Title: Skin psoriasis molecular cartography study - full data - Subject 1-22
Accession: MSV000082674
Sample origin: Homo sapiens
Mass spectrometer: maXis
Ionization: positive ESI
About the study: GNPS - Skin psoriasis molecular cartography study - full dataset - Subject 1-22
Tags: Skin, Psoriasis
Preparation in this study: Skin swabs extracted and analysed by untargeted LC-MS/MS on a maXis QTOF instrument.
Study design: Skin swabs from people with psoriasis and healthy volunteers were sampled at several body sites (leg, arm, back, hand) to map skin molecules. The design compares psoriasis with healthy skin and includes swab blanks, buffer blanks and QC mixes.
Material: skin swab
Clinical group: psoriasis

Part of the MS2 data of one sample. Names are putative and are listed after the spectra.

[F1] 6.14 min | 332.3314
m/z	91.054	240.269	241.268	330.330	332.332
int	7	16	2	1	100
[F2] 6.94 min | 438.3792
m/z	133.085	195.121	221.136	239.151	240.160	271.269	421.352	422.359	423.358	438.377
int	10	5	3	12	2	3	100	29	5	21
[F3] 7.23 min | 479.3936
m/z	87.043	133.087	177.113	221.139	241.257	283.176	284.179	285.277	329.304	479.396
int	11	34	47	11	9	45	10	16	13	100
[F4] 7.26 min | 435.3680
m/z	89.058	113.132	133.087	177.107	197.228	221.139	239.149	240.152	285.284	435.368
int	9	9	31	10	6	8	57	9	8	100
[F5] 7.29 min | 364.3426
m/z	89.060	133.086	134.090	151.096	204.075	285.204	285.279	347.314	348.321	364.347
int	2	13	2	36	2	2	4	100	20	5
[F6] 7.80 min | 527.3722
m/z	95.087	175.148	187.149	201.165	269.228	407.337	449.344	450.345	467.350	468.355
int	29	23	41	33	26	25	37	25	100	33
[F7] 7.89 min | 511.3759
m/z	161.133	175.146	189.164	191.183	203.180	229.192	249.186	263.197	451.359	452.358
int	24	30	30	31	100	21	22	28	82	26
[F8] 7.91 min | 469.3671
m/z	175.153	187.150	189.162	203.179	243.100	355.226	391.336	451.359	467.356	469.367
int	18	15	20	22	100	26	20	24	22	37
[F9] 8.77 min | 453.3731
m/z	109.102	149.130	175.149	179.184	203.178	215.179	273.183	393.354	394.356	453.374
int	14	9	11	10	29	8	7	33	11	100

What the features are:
F1 (332.3314): [M]+ of C23H42N: Benzyl-dimethyl-tetradecylammonium, CCCCCCCCCCCCCC[N+](C)(C)Cc1ccccc1, or an isomer much like it.
Assigned peaks: 91.054: C7H7+; 240.269: C16H34N+
Structure candidates for C23H42N [M]+, most likely first: Benzyl-dimethyl-tetradecylammonium, CCCCCCCCCCCCCC[N+](C)(C)Cc1ccccc1 (0.97); something else (0.03)
F2 (438.3792): Ion C23H52NO6+, likely [M+NH4]+ of C23H48O6; structure open.
Assigned peaks: 195.121: C8H19O5+; 421.352: C23H49O6+; 438.377: precursor
Structure candidates for C23H48O6 [M+NH4]+, most likely first: 2-[2-[2-[2-(2-tridecoxyethoxy)ethoxy]ethoxy]ethoxy]ethanol, CCCCCCCCCCCCCOCCOCCOCCOCCOCCO (0.37); CCCCCCCCCCC(C)COCCOCCOCCOCCOCCO (in silico) (0.03); something else (0.60)
F3 (479.3936): Ion C26H55O7+, likely [M+H]+ of C26H54O7; structure open.
Assigned peaks: 283.176: C12H27O7+; 285.277: C18H37O2+; 329.304: C20H41O3+; 479.396: precursor
Structure candidates for C26H54O7 [M+H]+, most likely first: 3,6,9,12,15,18-Hexaoxadotriacontan-1-ol, CCCCCCCCCCCCCCOCCOCCOCCOCCOCCOCCO (0.47); something else (0.53)
F4 (435.3680): Ion C24H51O6+, likely [M+H]+ of C24H50O6; structure open.
Assigned peaks: 113.132: C8H17+; 239.149: C10H23O6+; 435.368: precursor
Structure candidates for C24H50O6 [M+H]+, most likely first: CCCCCCCCCCCCCCOCCOCCOCCOCCOCCO (0.44); CCCCCCCOCCOCCOCCOCCOCCOCCCCCCC (0.05); CCCCCCCCOCCOCCOCCOCCOCCOCCCCCC (0.04); something else (0.47)
F5 (364.3426): Ion C20H46NO4+, likely [M+NH4]+ of C20H42O4; structure open. Likely class: Organooxygen compounds.
Assigned peaks: 151.096: C6H15O4+; 347.314: C20H43O4+
Structure candidates for C20H42O4 [M+NH4]+, most likely first: 2-[2-(2-tetradecoxyethoxy)ethoxy]ethanol, CCCCCCCCCCCCCCOCCOCCOCCO (0.47); something else (0.53)
F6 (527.3722): Composition C33H51O5+; not identified further.
Assigned peaks: 175.148: C13H19+; 187.149: C14H19+; 201.165: C15H21+; 269.228: C20H29+; 449.344: C31H45O2+; 450.345: C31H46O2+•; 467.350: C31H47O3+
Structure candidates for C33H50O5 [M+H]+, most likely first: COC(=O)C12CCC3(C)C(=CCC4C5(C)CCC(=O)C(C)(C)C5CCC43C)C1CC(C)(C)C(OC(C)=O)C2 (0.06); COC(=O)C12CCC(C)=C(C=CC34OC3(C)CCC3C(C)(C)C(OC(C)=O)CCC34C)C1CC(C)(C)CC2 (0.05); something else (0.89)
F7 (511.3759): Composition C33H51O4+; not identified further.
Assigned peaks: 161.133: C12H17+; 189.164: C14H21+; 203.180: C15H23+; 249.186: C16H25O2+; 451.359: C31H47O2+
F8 (469.3671): Composition C31H49O3+; not identified further.
Assigned peaks: 189.162: C14H21+; 203.179: C15H23+; 243.100: C15H15O3+; 355.226: C23H31O3+; 391.336: C29H43+; 451.359: C31H47O2+; 469.367: precursor
Structure candidates, most likely first: COC(=O)C1(C)CC(O)C2(C)CCC3(C)C(=CCC4C5(C)CCC(O)C(C)(C)C5CCC43C)C2C1 as [M+H-H2O]+ (0.05); COC(=O)C12CCC(C)(C)CC1C1=CCC3C4(C)CC5OC5C(C)(C)C4CCC3(C)C1(C)CC2 as [M+H]+ (0.04); COC(=O)C12CCC(C)(C)CC1C1=CCC3C4(C)CC=CC(C)(C)C4CCC3(C)C1(C)CC2O as [M+H]+ (0.03); something else (0.88)
F9 (453.3731): Composition C31H49O2+; not identified further.
Assigned peaks: 109.102: C8H13+; 175.149: C13H19+; 203.178: C15H23+; 215.179: C16H23+; 273.183: C18H25O2+; 393.354: C29H45+; 453.374: precursor
